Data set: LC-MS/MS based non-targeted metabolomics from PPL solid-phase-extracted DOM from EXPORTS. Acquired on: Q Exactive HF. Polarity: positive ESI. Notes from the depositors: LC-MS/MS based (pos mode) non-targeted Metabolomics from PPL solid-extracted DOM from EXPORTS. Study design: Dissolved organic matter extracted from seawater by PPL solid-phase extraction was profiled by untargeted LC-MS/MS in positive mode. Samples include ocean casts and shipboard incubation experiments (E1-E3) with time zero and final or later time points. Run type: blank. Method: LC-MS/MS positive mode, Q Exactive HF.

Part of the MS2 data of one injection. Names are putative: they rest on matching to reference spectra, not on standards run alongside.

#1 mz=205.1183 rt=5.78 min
low, 0-5%: 87.1158. mid, 5-25%: 60.0450 [C2H6NO+],73.0529,81.0710 [C6H9+],97.1018 [C7H13+],100.0759 [C5H10NO+],112.0760 [C6H10NO+ (loss of C2H7NO3)],171.0143,180.0142,205.1219. high, 25-100%: 59.0372,72.0450 [C3H6NO+],86.0606 [C4H8NO+],129.1150.
-> Composition C8H17N2O4+; not identified further. (p = 0.98)

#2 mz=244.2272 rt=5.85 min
low, 0-5%: 55.0835,57.0705,118.0863 [C5H12NO2+],170.9972,172.1749,221.0067,226.1904. mid, 5-25%: 86.0607 [C4H8NO+],100.0760 [C5H10NO+],220.7853. high, 25-100%: 226.2164 [C14H28NO+ (loss of H2O)],244.2277 [C14H30NO2+ precursor].
-> C14H30NO2+; most likely C14H29NO2 as [M+H]+. No structure assigned. (p = 0.94)

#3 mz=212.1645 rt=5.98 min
mid, 5-25%: 57.0705 [C4H9+],95.0859 [C7H11+],97.0652 [C6H9O+],111.0806 [C7H11O+]. high, 25-100%: 67.0549 [C5H7+],69.0705 [C5H9+],81.0704 [C6H9+],83.0860 [C6H11+],93.0703 [C7H9+],107.0858 [C8H11+],149.1324 [C11H17+ (loss of CH5NO2)],166.1590 [C11H20N+ (loss of CH2O2)],167.1432 [C11H19O+ (loss of CH3NO)],212.1644 [C12H22NO2+ precursor].
-> Composition C12H22NO2+; not identified further. (p = 1.00).
Chance of each structure: azacyclotridecane-2,13-dione, O=C1CCCCCCCCCCC(=O)N1 as [M+H]+: 0.16; 12-amino-12-oxododecanoic acid, NC(=O)CCCCCCCCCCC(=O)O as [M+H-H2O]+ (in silico): 0.09; other: 0.75

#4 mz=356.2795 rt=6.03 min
low, 0-5%: 73.0474,95.0853,286.0080,303.0338,303.3208. mid, 5-25%: 74.0972 [C4H12N+],81.0702 [C6H9+],84.0812 [C5H10N+],91.0577,123.1168 [C9H15+],140.1428,217.1956. high, 25-100%: 58.0658 [C3H8N+],356.2793 [C20H38NO4+ precursor].
-> C20H38NO4+; most likely C20H37NO4 as [M+H]+. No structure assigned. Likely class: Fatty Acyls. (p = 0.97).
Chance of each structure for C20H37NO4 [M+H]+: COC(=O)CCCCCCCCC(=O)OC1CC(C)(C)NC(C)(C)C1 (in silico): 0.11; CCC(C)(CC(C)(C)C(=O)OC)C(=O)OC1CC(C)(C)NC(C)(C)C1: 0.03; other: 0.86

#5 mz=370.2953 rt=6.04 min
low, 0-5%: 57.9324,67.0548 [C5H7+],91.0577,171.1702,217.1448,221.1099. mid, 5-25%: 74.0971,81.0705 [C6H9+],98.0969 [C6H12N+],123.1168 [C9H15+]. high, 25-100%: 72.0814 [C4H10N+],370.2952 [C21H40NO4+ precursor].
-> Neutral formula C21H39NO4 ([M+H]+); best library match Methyl 1,2,2,6,6-pentamethyl-4-piperidinyl sebacate, SMILES COC(=O)CCCCCCCCC(=O)OC1CC(C)(C)N(C)C(C)(C)C1.

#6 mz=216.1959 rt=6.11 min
mid, 5-25%: 55.0549 [C4H7+],95.0861 [C7H11+],121.1018 [C9H13+ (loss of C3H13NO2)]. high, 25-100%: 69.0705 [C5H9+],81.0704 [C6H9+],83.0860 [C6H11+],86.0969,97.1016 [C7H13+],107.0859 [C8H11+],128.1071,163.1481 [C12H19+ (loss of 2 H2O + NH3)],170.1175,171.0553,181.1588 [C12H21O+ (loss of H2O + NH3)].
-> Composition C12H26NO2+; not identified further. (p = 1.00)

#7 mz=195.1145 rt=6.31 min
low, 0-5%: 55.0549 [C4H7+],57.0706 [C4H9+],71.0862 [C5H11+],83.0860 [C6H11+],121.0415,123.0206 [C3H8O3P+ (loss of C5H12)],135.0569,137.0361 [C4H10O3P+ (loss of C4H10)],177.1044. mid, 5-25%: 69.0705 [C5H9+],125.0364 [C3H10O3P+ (loss of C5H10)],139.0519 [C4H12O3P+ (loss of C4H8)],153.0676 [C5H14O3P+ (loss of C3H6)]. high, 25-100%: 195.1145 [C8H20O3P+ precursor].
-> C8H20O3P+; most likely C8H19O3P as [M+H]+. No structure assigned. Likely class: Organic phosphonic acids and derivatives. (p = 0.97).
Chance of each structure for C8H19O3P [M+H]+: Octylphosphonic acid, CCCCCCCCP(=O)(O)O: 0.27; other: 0.73

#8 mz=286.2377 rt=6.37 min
low, 0-5%: 163.9941. mid, 5-25%: 57.0706 [C4H9+],161.1653,170.1169,240.7818. high, 25-100%: 74.0971 [C4H12N+].
-> Composition C16H32NO3+; not identified further. (p = 0.96)

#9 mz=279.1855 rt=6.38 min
mid, 5-25%: 208.0996 [C14H12N2+•],279.1855 [C19H23N2+ precursor]. high, 25-100%: 221.1073 [C15H13N2+ (loss of C4H10)],236.1308 [C16H16N2+•],237.1385 [C16H17N2+ (loss of C3H6)].
-> C19H23N2+; most likely C19H22N2 as [M+H]+. No structure assigned. (p = 0.91).
Chance of each structure for C19H22N2 [M+H]+: CCN(c1ccc(-c2cc3ccccc3[nH]2)cc1)C(C)C (in silico): 0.10; other: 0.90

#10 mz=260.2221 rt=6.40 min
low, 0-5%: 71.0859 [C5H11+],81.0702,95.0857,224.1040. mid, 5-25%: 56.0499 [C3H6N+],57.0705 [C4H9+],85.1011 [C6H13+],102.0546 [C4H8NO2+],120.0650 [C4H10NO3+],242.2097. high, 25-100%: 74.0606 [C3H8NO+],88.0762 [C4H10NO+],214.2166 [C13H28NO+ (loss of CH2O2)],260.2207 [C14H30NO3+ precursor].
-> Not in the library, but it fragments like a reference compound (CCCCCCCCCCNC(CO)C(=O)O) offset by +14.0157 = +CH2. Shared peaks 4, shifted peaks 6. Ion C14H30NO3+, neutral C14H29NO3. The scaffold is a hypothesis.

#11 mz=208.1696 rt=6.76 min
high, 25-100%: 57.0705 [C4H9+],67.0548 [C5H7+],79.0547 [C6H7+],81.0705 [C6H9+],82.0659 [C5H8N+],84.0812 [C5H10N+],93.0704 [C7H9+],95.0859 [C7H11+],96.0811 [C6H10N+],107.0859 [C8H11+],110.0965 [C7H12N+ (loss of C6H10O)],124.1124 [C8H14N+ (loss of C5H8O)],180.1746 [C12H22N+ (loss of CO)],184.9692.
-> Composition C13H22NO+; not identified further. (p = 0.97)

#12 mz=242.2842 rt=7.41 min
mid, 5-25%: 130.1592 [C8H20N+]. high, 25-100%: 57.0706 [C4H9+],71.0861 [C5H11+],242.2841 [C16H36N+ precursor].
-> Composition C16H36N+; not identified further. Likely class: Organonitrogen compounds. (p = 1.00)

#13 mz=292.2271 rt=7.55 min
mid, 5-25%: 81.0705 [C6H9+],93.0703 [C7H9+],119.0856 [C9H11+],131.0857 [C10H11+],133.1014 [C10H13+],145.1011 [C11H13+],147.1168 [C11H15+],159.1170 [C12H15+],173.0961,217.9438,229.1954 [C17H25+ (loss of CH5NO2)]. high, 25-100%: 247.2056 [C17H27O+ (loss of CH3NO)],257.1902 [C18H25O+ (loss of H2O + NH3)],275.2005 [C18H27O2+ (loss of NH3)].
-> Composition C18H30NO2+; not identified further. (p = 1.00)

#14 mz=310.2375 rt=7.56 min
mid, 5-25%: 74.0970,95.0856 [C7H11+],119.0856 [C9H11+],131.0857 [C10H11+],133.1013 [C10H13+],145.1008 [C11H13+],161.1319,173.1331,215.1784,229.1952 [C17H25+ (loss of CH7NO3)],257.1894,275.1690. high, 25-100%: 247.2067 [C17H27O+ (loss of CH5NO2)],275.2006 [C18H27O2+ (loss of H2O + NH3)].
-> C18H32NO3+; most likely C18H28O3 as [M+NH4]+. No structure assigned. (p = 0.90)

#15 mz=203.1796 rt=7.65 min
mid, 5-25%: 69.0706 [C5H9+],81.0706 [C6H9+],93.0704 [C7H9+],105.0706 [C8H9+ (loss of C7H14)],107.0859 [C8H11+ (loss of C7H12)],119.0857 [C9H11+ (loss of C6H12)],121.1016 [C9H13+ (loss of C6H10)],123.1171 [C9H15+ (loss of C6H8)],133.1018 [C10H13+ (loss of C5H10)],161.1328 [C12H17+ (loss of C3H6)]. high, 25-100%: 95.0860 [C7H11+],109.1014 [C8H13+ (loss of C7H10)],147.1170 [C11H15+ (loss of C4H8)],203.1793 [C15H23+ precursor].
-> Composition C15H23+; not identified further. (p = 1.00)

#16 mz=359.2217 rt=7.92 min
low, 0-5%: 280.9104,314.0680. mid, 5-25%: 74.0970,165.1281 [C11H17O+],182.1538,217.1219,224.1033,283.1676,313.2181 [C21H29O2+ (loss of CH2O2)],341.2098,359.2225 [C22H31O4+ precursor]. high, 25-100%: 107.0860 [C8H11+],193.0860 [C11H13O3+].
-> Composition C22H31O4+; not identified further. (p = 1.00)

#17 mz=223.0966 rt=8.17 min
mid, 5-25%: 57.0707 [C4H9+],167.0698,176.9800,177.0543 [C10H9O3+ (loss of C2H6O)],199.9965. high, 25-100%: 149.0237 [C8H5O3+ (loss of C4H10O)],223.0962 [C12H15O4+ precursor].
-> Best structure, with high confidence: Diethyl phthalate, CCOC(=O)c1ccccc1C(=O)OCC (C12H14O4, [M+H]+). Likely class: Benzene and substituted derivatives. (p = 0.95).
Chance of each structure for C12H14O4 [M+H]+: Diethyl phthalate, CCOC(=O)c1ccccc1C(=O)OCC: 0.95; other: 0.05

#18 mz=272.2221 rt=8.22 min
mid, 5-25%: 57.0706 [C4H9+],71.0861 [C5H11+],81.0703 [C6H9+],83.0860 [C6H11+],93.0707 [C7H9+],121.1015 [C9H13+],135.1168 [C10H15+],152.1434 [C10H18N+],191.1797 [C14H23+ (loss of CH7NO3)]. high, 25-100%: 69.0705 [C5H9+],95.0860 [C7H11+],109.1017 [C8H13+],208.2058 [C14H26N+ (loss of CH2O2 + H2O)],254.2119 [C15H28NO2+ (loss of H2O)].
-> C15H30NO3+; most likely C15H29NO3 as [M+H]+. No structure assigned. (p = 0.94).
Chance of each structure for C15H29NO3 [M+H]+: 15-amino-15-oxopentadecanoic acid, NC(=O)CCCCCCCCCCCCCC(=O)O (in silico): 0.16; other: 0.84

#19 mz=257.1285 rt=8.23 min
low, 0-5%: 164.0705 [C9H10NO2+ from *C1=CC(=O)C(NC(C)C)=CC1=O],216.0909 [C12H12N2O2+•]. mid, 5-25%: 58.0657 [C3H8N+],140.0680,187.0867 [C11H11N2O+ (loss of C4H6O)],192.9627,200.0704 [C12H10NO2+ from *C1=CC(=O)C(Nc2ccccc2)=CC1=O],201.0781 [C12H11NO2+•]. high, 25-100%: 215.0817 [C12H11N2O2+ (loss of C3H6)],257.1284 [C15H17N2O2+ precursor].
-> [M+H]+ of IPPD-Q (C15H16N2O2); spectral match. CC(C)NC1=CC(=O)C(Nc2ccccc2)=CC1=O

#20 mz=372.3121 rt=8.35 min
mid, 5-25%: 73.0472,91.0580,224.1071,286.0123,356.2129. high, 25-100%: 74.0971 [C4H12N+].
-> Composition C21H42NO4+; not identified further. (p = 0.99)
